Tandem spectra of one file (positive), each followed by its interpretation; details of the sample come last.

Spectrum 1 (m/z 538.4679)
89.060 100
85.102 71 C6H13+
329.305 24
97.102 23 C7H13+
271.263 19 C17H35O2+
87.045 15 C4H7O2+
111.117 15 C8H15+
133.086 14
117.091 14 C6H13O2+
83.086 14 C6H11+
103.076 14 C5H11O2+
87.081 13 C5H11O+
131.107 11 C7H15O2+
99.117 10 C7H15+
413.323 9
113.133 8 C8H17+
175.133 7 C9H19O3+
125.133 7 C9H17+
241.252 6 C16H33O+
330.308 6
147.102 6 C7H15O3+
177.112 5
127.148 5 C9H19+
521.442 5 C29H61O7+ (loss of NH3)
285.278 5 C18H37O2+
86.105 5
272.266 4
447.346 4
197.226 4
90.064 4
Result: Likely formula C29H60O7 ([M+NH4]+, ion C29H64NO7+). RT = 6.1 min

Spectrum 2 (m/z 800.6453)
85.102 100 C6H13+
89.060 95
117.091 44 C6H13O2+
301.273 41 C18H37O3+
97.102 29 C7H13+
133.086 22
175.133 22 C9H19O3+
87.045 21 C4H7O2+
111.117 21 C8H15+
99.117 20 C7H15+
213.221 15 C14H29O+
169.195 14 C12H25+
113.133 12 C8H17+
83.086 12 C6H11+
257.247 10 C16H33O2+
87.081 10 C5H11O+
131.107 9 C7H15O2+
447.347 8
302.277 8
191.127 7 C9H19O4+
177.112 7
125.133 6 C9H17+
127.148 6 C9H19+
86.105 6
115.077 5
131.070 5 C6H11O3+
271.267 4
103.077 4
359.321 4
135.103 4
107.072 3
233.179 3
129.092 3
90.064 3
Result: Likely formula C42H86O12 ([M+NH4]+, ion C42H90NO12+). RT = 6.3 min.
Chance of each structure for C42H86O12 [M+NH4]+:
  CCCCCCCCCCCCCCOCC(C)OCC(C)OCC(C)OCC(C)OCC(C)OCC(C)OCCOCCOCCOCCOCCO: 25%
  none of these: 75%

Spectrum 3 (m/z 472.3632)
89.060 100
315.180 98 C16H27O6+
121.065 77 C8H9O+
133.086 72
165.091 53 C10H13O2+
85.102 36 C6H13+
135.080 33 C9H11O+
455.337 24 C26H47O6+ (loss of NH3)
316.183 24
209.117 20 C12H17O3+
261.221 16
305.247 16
177.112 15
93.070 11 C7H9+
147.080 10 C10H11O+
122.068 9
87.045 7 C4H7O2+
456.342 7
166.094 7
95.086 6 C7H11+
134.089 6
107.086 6 C8H11+
109.102 6 C8H13+
227.128 6 C12H19O4+
149.096 6 C10H13O+
121.101 5 C9H13+
81.070 4 C6H9+
90.064 4
271.154 4 C14H23O5+
83.086 4 C6H11+
119.086 4 C9H11+
306.251 4
210.121 4
262.223 4
135.117 4
163.112 3
Result: The ion is C26H50NO6+. RT = 5.6 min

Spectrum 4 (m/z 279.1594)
149.023 100 C8H5O3+
229.904 23
234.883 15
257.899 14
239.889 11
150.027 10
206.889 9
211.894 5
210.922 5
192.914 5
216.876 4
274.855 4
215.931 3
233.942 3
234.862 3
Result: The ion is C16H23O4+. RT = 7.8 min.
Chance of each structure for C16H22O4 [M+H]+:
  Diisobutyl phthalate, CC(C)COC(=O)c1ccccc1C(=O)OCC(C)C: 7%
  Dibutyl phthalate, CCCCOC(=O)c1ccccc1C(=O)OCCCC: 5%
  Octyl hydrogen phthalate, CCCCCCCCOC(=O)c1ccccc1C(=O)O: 3%
  none of these: 85%

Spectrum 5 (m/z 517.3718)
517.371 100 C26H54NaO8+ (precursor)
89.060 12 C4H9O2+
133.086 8 C6H13O3+
121.065 6 C8H9O+
359.206 5 C16H32NaO7+
165.091 4 C10H13O2+
85.102 3 C6H13+
305.247 3
499.363 2 C26H52NaO7+ (loss of H2O)
360.210 2
261.221 2 C18H29O+
177.112 2 C8H17O4+
500.365 2
209.117 2 C12H17O3+
306.250 1
87.044 1 C4H7O2+
134.089 1
122.068 1
147.080 1 C10H11O+
90.064 1
262.224 1
93.070 1 C7H9+
166.094 1
361.211 1
271.154 1 C14H23O5+
Result: Likely formula C26H54O8 ([M+Na]+, ion C26H54NaO8+). Another ion of the same compound would help confirm this. RT = 5.5 min

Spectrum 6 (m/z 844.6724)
89.060 100
85.102 41 C6H13+
117.091 24 C6H13O2+
257.247 16 C16H33O2+
133.086 15
131.107 13 C7H15O2+
87.045 13 C4H7O2+
177.112 11
97.102 10 C7H13+
99.117 7 C7H15+
83.086 6 C6H11+
111.117 6 C8H15+
175.133 6 C9H19O3+
285.279 5 C18H37O2+
90.064 4
447.347 4 C28H47O4+
161.117 4
87.081 4
113.133 4
Result: Likely formula C44H90O13 ([M+NH4]+, ion C44H94NO13+). RT = 6.3 min.
Chance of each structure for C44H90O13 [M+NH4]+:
  CCCCCCCCCCCCCCOCC(C)OCC(C)OCC(C)OCC(C)OCC(C)OCC(C)OCCOCCOCCOCCOCCOCCO: 11%
  none of these: 89%

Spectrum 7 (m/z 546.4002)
89.060 100
133.086 73
546.406 34 C29H56NO8+ (precursor)
121.065 31 C8H9O+
291.232 27 C19H31O2+
85.102 23 C6H13+
247.206 22 C17H27O+
165.091 21 C10H13O2+
529.374 20 C29H53O8+ (loss of NH3)
177.112 19
403.233 18 C20H35O8+
87.045 13 C4H7O2+
209.117 11 C12H17O3+
147.080 9 C10H11O+
530.378 8
335.257 8
292.236 6
248.209 6
404.237 5
149.096 5 C10H13O+
135.080 5 C9H11O+
227.127 5 C12H19O4+
134.089 4
163.112 4 C11H15O+
166.095 4
131.072 4
191.109 4
90.064 4
125.098 3
315.185 3
93.071 3
341.310 3
95.087 3
Result: The ion is C29H56NO8+. RT = 6.0 min

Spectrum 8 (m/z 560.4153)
89.060 100
133.086 70
121.065 38 C8H9O+
305.247 29 C20H33O2+
85.102 27 C6H13+
165.091 25 C10H13O2+
261.221 24 C18H29O+
177.112 21
403.232 20 C20H35O8+
543.389 18 C30H55O8+ (loss of NH3)
209.117 13 C12H17O3+
87.045 11 C4H7O2+
147.080 10 C10H11O+
306.250 8
544.392 8
404.236 6
349.273 6
134.089 5
90.063 5
262.224 5
131.070 4 C6H11O3+
163.111 4
191.106 4
149.096 4
93.070 4
560.415 4 C30H58NO8+ (precursor)
315.180 3
135.080 3
221.137 3
Result: The ion is C30H58NO8+. RT = 5.5 min

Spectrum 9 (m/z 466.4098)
89.060 100
85.102 34 C6H13+
131.107 18 C7H15O2+
257.247 15
315.289 13
133.086 11
87.045 9 C4H7O2+
449.384 7 C25H53O6+ (loss of NH3)
97.102 6 C7H13+
111.117 5 C8H15+
99.117 5 C7H15+
90.063 4
147.102 4 C7H15O3+
117.091 4 C6H13O2+
183.211 4 C13H27+
83.086 4
113.133 4
316.293 3
258.251 3
Result: Likely formula C25H52O6 ([M+NH4]+, ion C25H56NO6+). RT = 5.8 min.
Chance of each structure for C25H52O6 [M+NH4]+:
  CCCCCCCCCCCCOCCOCCOCC(C)OCC(C)OCC(C)O (in silico): 11%
  CCCCCCCCCCCCOCC(C)OCC(C)OCC(C)OCCOCCO: 6%
  none of these: 83%

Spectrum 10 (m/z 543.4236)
543.423 100 C29H60NaO7+ (precursor)
89.060 3
85.077 2
87.045 1 C4H7O2+
133.086 1
85.102 1
177.114 1
95.087 1
Result: Likely formula C29H60O7 ([M+Na]+, ion C29H60NaO7+). Class: Organooxygen compounds. Another ion of the same compound would help confirm this. RT = 6.1 min

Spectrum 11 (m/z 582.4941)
89.060 100
85.102 44 C6H13+
131.107 19 C7H15O2+
315.289 16 C19H39O3+
285.279 13 C18H37O2+
97.102 10 C7H13+
117.091 10 C6H13O2+
133.086 10
87.045 10 C4H7O2+
257.247 9 C16H33O2+
111.117 7 C8H15+
99.117 7 C7H15+
183.211 7 C13H27+
177.112 7
83.086 7 C6H11+
113.133 6 C8H17+
175.133 6 C9H19O3+
90.063 5
457.349 4
127.148 4 C9H19+
316.292 4
87.081 4
125.133 4
191.128 3
86.105 3
Result: Likely formula C31H64O8 ([M+NH4]+, ion C31H68NO8+). RT = 6.0 min

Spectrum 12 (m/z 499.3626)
89.060 100
133.086 58
121.065 56 C8H9O+
165.091 35 C10H13O2+
85.102 30 C6H13+
305.247 18 C20H33O2+
87.045 18 C4H7O2+
195.029 16 C9H7O5+
261.221 16 C18H29O+
359.206 13 C18H31O7+
177.112 13
209.117 12 C12H17O3+
93.070 10 C7H9+
147.080 10 C10H11O+
135.080 6 C9H11O+
95.086 6 C7H11+
90.063 6
122.068 6
149.096 6 C10H13O+
315.180 6 C16H27O6+
306.250 5
81.070 5 C6H9+
91.055 5 C7H7+
447.346 5
109.101 4 C8H13+
166.094 4
163.112 4 C11H15O+
119.086 4 C9H11+
134.089 4
107.086 4
262.225 4
83.086 3
271.155 3
97.102 3
131.071 3
Result: Likely formula C28H50O7 ([M+H]+, ion C28H51O7+). RT = 5.6 min.
Chance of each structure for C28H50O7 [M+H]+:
  CCCCCCCCCCc1ccc(OCCOCCOCCOCCOCCOCCO)cc1: 43%
  none of these: 57%

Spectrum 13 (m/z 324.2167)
149.023 100 C8H5O3+
115.076 11 C6H11O2+
206.931 11
133.087 9
87.045 9 C4H7O2+
75.045 7 C3H7O2+
297.785 7
141.033 6
201.936 6
274.910 6
84.961 5
Result: The ion is C18H30NO4+. RT = 8.6 min

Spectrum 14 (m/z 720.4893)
87.045 100 C4H7O2+
89.060 33 C4H9O2+
133.086 23 C6H13O3+
720.493 12 C37H70NO12+ (precursor)
291.231 12 C19H31O2+
131.070 10 C6H11O3+
85.102 10 C6H13+
121.065 9 C8H9O+
247.205 9 C17H27O+
147.080 6 C10H11O+
177.112 6 C8H17O4+
165.091 5 C10H13O2+
88.048 4
149.096 4 C10H13O+
175.097 4 C8H15O4+
135.080 4
95.086 3
219.122 3
Result: Likely formula C37H66O12 ([M+NH4]+, ion C37H70NO12+). RT = 5.6 min.
Chance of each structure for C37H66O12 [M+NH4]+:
  CCCCCCCCCc1ccc(OCCOCCOCCOCCOCCOCCOCCOCCOCCOCCOC(C)=O)cc1: 47%
  none of these: 53%

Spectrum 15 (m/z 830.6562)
89.060 100 C4H9O2+
85.102 49 C6H13+
117.091 37 C6H13O2+
133.086 31 C6H13O3+
87.045 19 C4H7O2+
97.102 15 C7H13+
177.112 14 C8H17O4+
83.086 10 C6H11+
111.117 9 C8H15+
99.117 7 C7H15+
285.279 6 C18H37O2+
175.133 6 C9H19O3+
161.117 6 C8H17O3+
447.348 5 C28H47O4+
131.107 5 C7H15O2+
113.133 5 C8H17+
221.138 5 C10H21O5+
211.242 5 C15H31+
329.305 4 C20H41O3+
127.148 4
125.133 4
299.295 4
129.091 3
135.102 3
90.063 3
131.070 3
115.077 3
Result: Likely formula C43H88O13 ([M+NH4]+, ion C43H92NO13+). Class: Organooxygen compounds. RT = 6.2 min

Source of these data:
Listed for the study as a whole: Homo sapiens, environmental samples
MS platform: Orbitrap (Q-Exactive)
Preparation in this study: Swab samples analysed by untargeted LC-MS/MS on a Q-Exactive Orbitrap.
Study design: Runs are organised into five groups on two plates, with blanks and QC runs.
Material: swab
Repository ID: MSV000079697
